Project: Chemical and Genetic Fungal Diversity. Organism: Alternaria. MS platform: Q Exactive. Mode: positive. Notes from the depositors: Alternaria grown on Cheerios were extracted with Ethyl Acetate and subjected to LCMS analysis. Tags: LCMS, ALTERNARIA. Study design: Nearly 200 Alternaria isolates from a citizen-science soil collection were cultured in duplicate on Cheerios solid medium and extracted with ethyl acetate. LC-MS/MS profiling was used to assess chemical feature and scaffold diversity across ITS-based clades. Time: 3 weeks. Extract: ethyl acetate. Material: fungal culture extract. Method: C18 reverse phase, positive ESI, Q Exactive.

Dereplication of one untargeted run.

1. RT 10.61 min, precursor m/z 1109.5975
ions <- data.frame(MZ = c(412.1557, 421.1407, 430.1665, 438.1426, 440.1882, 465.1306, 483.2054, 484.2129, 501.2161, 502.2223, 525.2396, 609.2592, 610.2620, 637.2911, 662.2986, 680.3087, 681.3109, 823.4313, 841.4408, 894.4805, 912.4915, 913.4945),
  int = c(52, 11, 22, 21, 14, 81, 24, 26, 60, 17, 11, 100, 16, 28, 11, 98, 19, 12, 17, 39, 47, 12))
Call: Unassigned.

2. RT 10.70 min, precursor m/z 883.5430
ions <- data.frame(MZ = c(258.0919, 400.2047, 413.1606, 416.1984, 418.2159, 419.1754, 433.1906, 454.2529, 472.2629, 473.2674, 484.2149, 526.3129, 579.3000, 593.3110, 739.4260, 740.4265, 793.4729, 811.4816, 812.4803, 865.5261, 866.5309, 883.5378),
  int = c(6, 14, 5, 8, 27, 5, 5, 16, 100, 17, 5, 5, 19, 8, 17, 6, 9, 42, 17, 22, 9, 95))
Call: No confident match or formula.

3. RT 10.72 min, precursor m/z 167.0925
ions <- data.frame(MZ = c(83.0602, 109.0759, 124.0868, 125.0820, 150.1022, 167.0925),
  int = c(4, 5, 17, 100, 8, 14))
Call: Ion C7H11N4O+, likely [M+H]+ of C7H10N4O; structure open.
Candidates for C7H10N4O [M+H]+, with the chance of each: CC(=O)Nc1nc(C)nc(C)n1 (in silico): 6% | CC(=O)Nc1nnc(C)c(C)n1 (in silico): 5% | N-[6-(methylamino)pyrimidin-4-yl]acetamide, CNc1cc(NC(C)=O)ncn1: 4% | something else: 85%
Peak assignments: 83.0602 C4H7N2+ | 109.0759 C6H9N2+ | 124.0868 C6H10N3+ | 125.0820 C5H9N4+ | 167.0925 C7H11N4O+ (precursor)

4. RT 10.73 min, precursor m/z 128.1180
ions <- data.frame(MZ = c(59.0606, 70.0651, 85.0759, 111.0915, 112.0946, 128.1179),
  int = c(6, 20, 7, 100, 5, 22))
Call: Ion formula C6H14N3+; adduct and structure open.
Candidates for C6H13N3 [M+H]+, with the chance of each: (2-methyl-1,4,5,6-tetrahydropyrimidin-6-yl)methanamine, CC1=NCCC(CN)N1: 12% | 3-(3-aminopropylamino)propanenitrile, N#CCCNCCCN: 6% | something else: 82%
Peak assignments: 59.0606 C2H7N2+ | 70.0651 C4H8N+ | 85.0759 C4H9N2+ | 111.0915 C6H11N2+ | 128.1179 C6H14N3+ (precursor)

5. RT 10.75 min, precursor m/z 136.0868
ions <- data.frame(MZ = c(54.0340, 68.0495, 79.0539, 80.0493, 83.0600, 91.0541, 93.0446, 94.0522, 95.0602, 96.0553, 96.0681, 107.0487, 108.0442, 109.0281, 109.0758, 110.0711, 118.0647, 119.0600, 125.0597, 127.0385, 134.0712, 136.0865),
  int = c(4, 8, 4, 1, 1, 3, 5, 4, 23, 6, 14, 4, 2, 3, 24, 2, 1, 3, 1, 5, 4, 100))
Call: Ion formula C7H10N3+; adduct and structure open.
Peak assignments: 54.0340 C3H4N+ | 68.0495 C4H6N+ | 79.0539 C6H7+ | 80.0493 C5H6N+ | 83.0600 C4H7N2+ | 93.0446 C5H5N2+ | 94.0522 C5H6N2+• | 95.0602 C5H7N2+ | 96.0553 C4H6N3+ | 109.0758 C6H9N2+ | 110.0711 C5H8N3+ | 119.0600 C7H7N2+ | 136.0865 C7H10N3+ (precursor)

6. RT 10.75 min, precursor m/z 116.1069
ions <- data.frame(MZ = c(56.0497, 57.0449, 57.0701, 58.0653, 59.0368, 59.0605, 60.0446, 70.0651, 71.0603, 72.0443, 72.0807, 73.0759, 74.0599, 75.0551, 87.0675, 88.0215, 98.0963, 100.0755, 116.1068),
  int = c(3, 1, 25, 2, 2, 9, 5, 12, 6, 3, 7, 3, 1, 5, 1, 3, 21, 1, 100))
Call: Ion formula C6H14NO+; adduct and structure open.
Peak assignments: 56.0497 C3H6N+ | 57.0701 C4H9+ | 58.0653 C3H8N+ | 60.0446 C2H6NO+ | 70.0651 C4H8N+ | 72.0443 C3H6NO+ | 72.0807 C4H10N+ | 74.0599 C3H8NO+ | 98.0963 C6H12N+ | 100.0755 C5H10NO+ | 116.1068 C6H14NO+ (precursor)

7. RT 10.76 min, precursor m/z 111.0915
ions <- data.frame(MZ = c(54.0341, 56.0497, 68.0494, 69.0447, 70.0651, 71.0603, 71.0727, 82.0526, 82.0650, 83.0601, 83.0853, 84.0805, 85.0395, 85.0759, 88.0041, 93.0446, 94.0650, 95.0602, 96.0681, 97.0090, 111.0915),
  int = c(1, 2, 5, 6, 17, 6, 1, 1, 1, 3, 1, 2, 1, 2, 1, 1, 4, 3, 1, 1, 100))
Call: Ion formula C6H11N2+; adduct and structure open.
Peak assignments: 54.0341 C3H4N+ | 56.0497 C3H6N+ | 68.0494 C4H6N+ | 69.0447 C3H5N2+ | 70.0651 C4H8N+ | 71.0603 C3H7N2+ | 82.0650 C5H8N+ | 83.0601 C4H7N2+ | 84.0805 C5H10N+ | 85.0759 C4H9N2+ | 94.0650 C6H8N+ | 95.0602 C5H7N2+ | 111.0915 C6H11N2+ (precursor)

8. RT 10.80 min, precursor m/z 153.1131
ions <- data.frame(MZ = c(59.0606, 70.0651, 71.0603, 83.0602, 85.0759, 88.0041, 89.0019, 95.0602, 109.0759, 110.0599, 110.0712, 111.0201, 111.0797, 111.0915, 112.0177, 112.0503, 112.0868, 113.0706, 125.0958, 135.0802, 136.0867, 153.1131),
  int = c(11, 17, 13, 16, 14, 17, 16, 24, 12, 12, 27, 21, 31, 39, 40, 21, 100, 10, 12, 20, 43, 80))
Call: Ion formula C7H13N4+; adduct and structure open.
Peak assignments: 59.0606 C2H7N2+ | 70.0651 C4H8N+ | 71.0603 C3H7N2+ | 83.0602 C4H7N2+ | 85.0759 C4H9N2+ | 95.0602 C5H7N2+ | 109.0759 C6H9N2+ | 110.0712 C5H8N3+ | 111.0915 C6H11N2+ | 112.0868 C5H10N3+ | 136.0867 C7H10N3+ | 153.1131 C7H13N4+ (precursor)

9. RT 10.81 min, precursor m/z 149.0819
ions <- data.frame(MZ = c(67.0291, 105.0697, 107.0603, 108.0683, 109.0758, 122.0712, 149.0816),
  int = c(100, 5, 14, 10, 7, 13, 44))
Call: Ion formula C7H9N4+; adduct and structure open.
Peak assignments: 67.0291 C3H3N2+ | 107.0603 C6H7N2+ | 108.0683 C6H8N2+• | 109.0758 C6H9N2+ | 122.0712 C6H8N3+ | 149.0816 C7H9N4+ (precursor)

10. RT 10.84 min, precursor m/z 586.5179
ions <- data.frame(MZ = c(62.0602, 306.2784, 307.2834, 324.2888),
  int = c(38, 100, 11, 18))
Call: Ion C38H68NO3+, likely [M+H]+ of C38H67NO3; structure open.
Candidates for C38H67NO3 [M+H]+, with the chance of each: CCCCCC=CCC=CCCCCCCCC(=O)NCCOC(=O)CCCCCCCC=CCC=CCCCCC (in silico): 17% | CCCCCC=CCC=CCCCCCCCC(=O)N(CCO)C(=O)CCCCCCCC=CCC=CCCCCC: 14% | something else: 69%
Peak assignments: 62.0602 C2H8NO+ | 306.2784 C20H36NO+ | 324.2888 C20H38NO2+

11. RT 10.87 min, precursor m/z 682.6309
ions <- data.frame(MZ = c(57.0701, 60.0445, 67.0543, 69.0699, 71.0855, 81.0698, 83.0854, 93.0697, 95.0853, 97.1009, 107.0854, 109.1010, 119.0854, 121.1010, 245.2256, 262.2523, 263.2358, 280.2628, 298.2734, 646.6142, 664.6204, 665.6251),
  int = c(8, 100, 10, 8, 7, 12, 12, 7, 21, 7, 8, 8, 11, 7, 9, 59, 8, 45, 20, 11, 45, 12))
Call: Ion C42H84NO5+, likely [M+H]+ of C42H83NO5; structure open.
Peak assignments: 57.0701 C4H9+ | 60.0445 C2H6NO+ | 67.0543 C5H7+ | 69.0699 C5H9+ | 71.0855 C5H11+ | 81.0698 C6H9+ | 83.0854 C6H11+ | 93.0697 C7H9+ | 95.0853 C7H11+ | 97.1009 C7H13+ | 107.0854 C8H11+ | 109.1010 C8H13+ | 119.0854 C9H11+ | 121.1010 C9H13+ | 245.2256 C18H29+ | 262.2523 C18H32N+ | 263.2358 C18H31O+ | 280.2628 C18H34NO+ | 298.2734 C18H36NO2+ | 646.6142 C42H80NO3+ | 664.6204 C42H82NO4+

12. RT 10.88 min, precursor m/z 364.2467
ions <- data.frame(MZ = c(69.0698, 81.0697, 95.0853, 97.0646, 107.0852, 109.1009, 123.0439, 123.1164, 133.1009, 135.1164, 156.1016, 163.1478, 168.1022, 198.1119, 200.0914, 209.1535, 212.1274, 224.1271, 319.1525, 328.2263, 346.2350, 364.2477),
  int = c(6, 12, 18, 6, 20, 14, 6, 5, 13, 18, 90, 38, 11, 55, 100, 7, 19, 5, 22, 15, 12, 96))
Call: Ion formula C21H34NO4+; adduct and structure open.
Peak assignments: 69.0698 C5H9+ | 81.0697 C6H9+ | 95.0853 C7H11+ | 97.0646 C6H9O+ | 107.0852 C8H11+ | 109.1009 C8H13+ | 123.0439 C7H7O2+ | 123.1164 C9H15+ | 133.1009 C10H13+ | 135.1164 C10H15+ | 156.1016 C8H14NO2+ | 163.1478 C12H19+ | 168.1022 C9H14NO2+ | 198.1119 C10H16NO3+ | 200.0914 C9H14NO4+ | 209.1535 C13H21O2+ | 212.1274 C11H18NO3+ | 224.1271 C12H18NO3+ | 328.2263 C21H30NO2+ | 364.2477 C21H34NO4+ (precursor)

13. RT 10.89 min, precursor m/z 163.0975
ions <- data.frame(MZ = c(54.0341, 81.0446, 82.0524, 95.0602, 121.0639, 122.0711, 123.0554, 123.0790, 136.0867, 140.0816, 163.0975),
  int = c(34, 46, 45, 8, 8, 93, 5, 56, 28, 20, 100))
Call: Ion formula C8H11N4+; adduct and structure open.
Peak assignments: 54.0341 C3H4N+ | 81.0446 C4H5N2+ | 95.0602 C5H7N2+ | 122.0711 C6H8N3+ | 123.0790 C6H9N3+• | 136.0867 C7H10N3+ | 163.0975 C8H11N4+ (precursor)

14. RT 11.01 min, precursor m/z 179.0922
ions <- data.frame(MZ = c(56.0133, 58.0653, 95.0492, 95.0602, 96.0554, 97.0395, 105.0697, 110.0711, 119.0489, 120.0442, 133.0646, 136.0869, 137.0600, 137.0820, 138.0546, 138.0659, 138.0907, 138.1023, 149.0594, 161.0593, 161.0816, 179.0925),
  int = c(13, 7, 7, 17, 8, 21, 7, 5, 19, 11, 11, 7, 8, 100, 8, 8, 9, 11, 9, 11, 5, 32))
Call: Ion C8H11N4O+, likely [M+H]+ of C8H10N4O; structure open.
Peak assignments: 56.0133 C2H2NO+ | 58.0653 C3H8N+ | 95.0492 C6H7O+ | 95.0602 C5H7N2+ | 96.0554 C4H6N3+ | 97.0395 C4H5N2O+ | 110.0711 C5H8N3+ | 120.0442 C7H6NO+ | 136.0869 C7H10N3+ | 137.0820 C6H9N4+ | 138.0659 C6H8N3O+ | 161.0816 C8H9N4+ | 179.0925 C8H11N4O+ (precursor)

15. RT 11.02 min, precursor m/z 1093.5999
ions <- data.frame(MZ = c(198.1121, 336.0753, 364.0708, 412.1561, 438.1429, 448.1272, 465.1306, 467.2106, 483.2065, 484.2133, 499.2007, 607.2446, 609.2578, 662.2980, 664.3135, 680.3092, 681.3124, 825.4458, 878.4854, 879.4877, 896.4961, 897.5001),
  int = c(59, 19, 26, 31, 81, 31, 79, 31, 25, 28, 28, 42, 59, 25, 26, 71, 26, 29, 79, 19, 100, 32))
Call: No annotation.

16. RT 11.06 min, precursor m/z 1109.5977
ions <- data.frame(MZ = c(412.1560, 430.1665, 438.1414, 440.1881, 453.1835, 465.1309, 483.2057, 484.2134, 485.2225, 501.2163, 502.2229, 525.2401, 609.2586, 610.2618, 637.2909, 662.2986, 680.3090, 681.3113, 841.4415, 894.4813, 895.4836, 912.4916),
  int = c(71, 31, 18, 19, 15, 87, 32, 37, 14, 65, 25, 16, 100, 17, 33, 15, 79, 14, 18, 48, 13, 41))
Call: Unassigned.

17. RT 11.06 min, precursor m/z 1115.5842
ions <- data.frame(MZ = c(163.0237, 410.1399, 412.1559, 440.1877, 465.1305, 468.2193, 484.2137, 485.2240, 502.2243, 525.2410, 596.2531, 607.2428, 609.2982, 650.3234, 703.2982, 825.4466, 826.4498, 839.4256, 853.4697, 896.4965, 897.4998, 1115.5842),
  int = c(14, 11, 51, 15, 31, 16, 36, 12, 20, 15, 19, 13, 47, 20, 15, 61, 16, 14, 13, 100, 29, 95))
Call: No confident match or formula.

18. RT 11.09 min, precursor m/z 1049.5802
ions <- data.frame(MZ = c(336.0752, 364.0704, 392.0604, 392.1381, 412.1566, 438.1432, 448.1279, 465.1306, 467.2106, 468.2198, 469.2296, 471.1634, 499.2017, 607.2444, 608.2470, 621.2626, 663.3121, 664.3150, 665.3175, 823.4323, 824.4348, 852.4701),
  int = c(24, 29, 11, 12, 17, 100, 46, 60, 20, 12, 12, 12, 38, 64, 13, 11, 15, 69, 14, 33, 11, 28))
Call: Unassigned.

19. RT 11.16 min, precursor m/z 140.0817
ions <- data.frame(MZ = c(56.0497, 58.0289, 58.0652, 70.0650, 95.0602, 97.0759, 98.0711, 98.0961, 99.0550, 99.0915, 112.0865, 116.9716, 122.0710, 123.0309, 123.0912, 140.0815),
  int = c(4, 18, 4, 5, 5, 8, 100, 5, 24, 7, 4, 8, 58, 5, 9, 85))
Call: Ion C6H10N3O+, likely [M+H]+ of C6H9N3O; structure open.
Peak assignments: 56.0497 C3H6N+ | 58.0289 C2H4NO+ | 58.0652 C3H8N+ | 70.0650 C4H8N+ | 95.0602 C5H7N2+ | 97.0759 C5H9N2+ | 98.0711 C4H8N3+ | 99.0550 C4H7N2O+ | 112.0865 C5H10N3+ | 122.0710 C6H8N3+ | 140.0815 C6H10N3O+ (precursor)

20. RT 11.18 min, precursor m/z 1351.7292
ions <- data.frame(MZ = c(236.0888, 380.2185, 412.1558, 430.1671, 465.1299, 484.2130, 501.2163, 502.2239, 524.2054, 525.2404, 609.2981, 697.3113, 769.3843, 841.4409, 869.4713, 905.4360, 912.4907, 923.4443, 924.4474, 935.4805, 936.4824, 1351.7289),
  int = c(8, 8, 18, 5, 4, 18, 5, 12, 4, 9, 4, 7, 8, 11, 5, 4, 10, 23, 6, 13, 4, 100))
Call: No annotation.

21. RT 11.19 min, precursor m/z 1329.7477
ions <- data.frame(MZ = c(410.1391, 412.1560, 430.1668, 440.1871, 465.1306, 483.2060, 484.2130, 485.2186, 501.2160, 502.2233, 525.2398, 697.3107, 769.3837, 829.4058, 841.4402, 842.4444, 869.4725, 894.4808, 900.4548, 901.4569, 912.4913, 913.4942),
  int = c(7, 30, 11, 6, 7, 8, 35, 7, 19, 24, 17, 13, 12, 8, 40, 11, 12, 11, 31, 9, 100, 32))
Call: No confident match or formula.

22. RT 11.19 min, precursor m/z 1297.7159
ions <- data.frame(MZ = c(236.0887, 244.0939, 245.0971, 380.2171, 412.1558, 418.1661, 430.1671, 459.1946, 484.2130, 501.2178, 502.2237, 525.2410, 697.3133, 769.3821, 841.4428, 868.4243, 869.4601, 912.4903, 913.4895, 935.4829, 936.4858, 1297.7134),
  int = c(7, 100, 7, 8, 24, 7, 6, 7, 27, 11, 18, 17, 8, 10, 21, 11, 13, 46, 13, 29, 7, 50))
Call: No confident match or formula.

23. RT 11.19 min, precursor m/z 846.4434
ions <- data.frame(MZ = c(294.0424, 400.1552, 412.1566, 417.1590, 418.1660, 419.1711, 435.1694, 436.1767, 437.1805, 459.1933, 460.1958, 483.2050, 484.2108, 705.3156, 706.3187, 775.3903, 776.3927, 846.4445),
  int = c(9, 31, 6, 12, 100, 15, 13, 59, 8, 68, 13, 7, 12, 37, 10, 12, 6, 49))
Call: Not annotated.

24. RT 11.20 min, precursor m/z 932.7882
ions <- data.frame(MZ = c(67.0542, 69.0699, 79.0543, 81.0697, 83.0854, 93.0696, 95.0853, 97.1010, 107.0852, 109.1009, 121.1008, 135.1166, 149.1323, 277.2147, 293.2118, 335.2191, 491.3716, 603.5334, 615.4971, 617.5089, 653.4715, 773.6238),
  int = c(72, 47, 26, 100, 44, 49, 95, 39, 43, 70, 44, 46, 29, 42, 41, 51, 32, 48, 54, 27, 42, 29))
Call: Best ion formula, uncertain: C57H106NO8+.
Peak assignments: 67.0542 C5H7+ | 69.0699 C5H9+ | 79.0543 C6H7+ | 81.0697 C6H9+ | 83.0854 C6H11+ | 93.0696 C7H9+ | 95.0853 C7H11+ | 97.1010 C7H13+ | 107.0852 C8H11+ | 109.1009 C8H13+ | 121.1008 C9H13+ | 135.1166 C10H15+ | 149.1323 C11H17+ | 277.2147 C18H29O2+ | 491.3716 C30H51O5+ | 603.5334 C39H71O4+ | 615.4971 C39H67O5+

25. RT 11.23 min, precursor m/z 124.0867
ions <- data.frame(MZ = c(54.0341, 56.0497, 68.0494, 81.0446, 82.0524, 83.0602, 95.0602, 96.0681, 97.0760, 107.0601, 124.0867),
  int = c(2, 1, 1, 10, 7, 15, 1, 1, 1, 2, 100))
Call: Ion formula C6H10N3+; adduct and structure open.
Peak assignments: 54.0341 C3H4N+ | 56.0497 C3H6N+ | 68.0494 C4H6N+ | 81.0446 C4H5N2+ | 83.0602 C4H7N2+ | 95.0602 C5H7N2+ | 97.0760 C5H9N2+ | 107.0601 C6H7N2+ | 124.0867 C6H10N3+ (precursor)
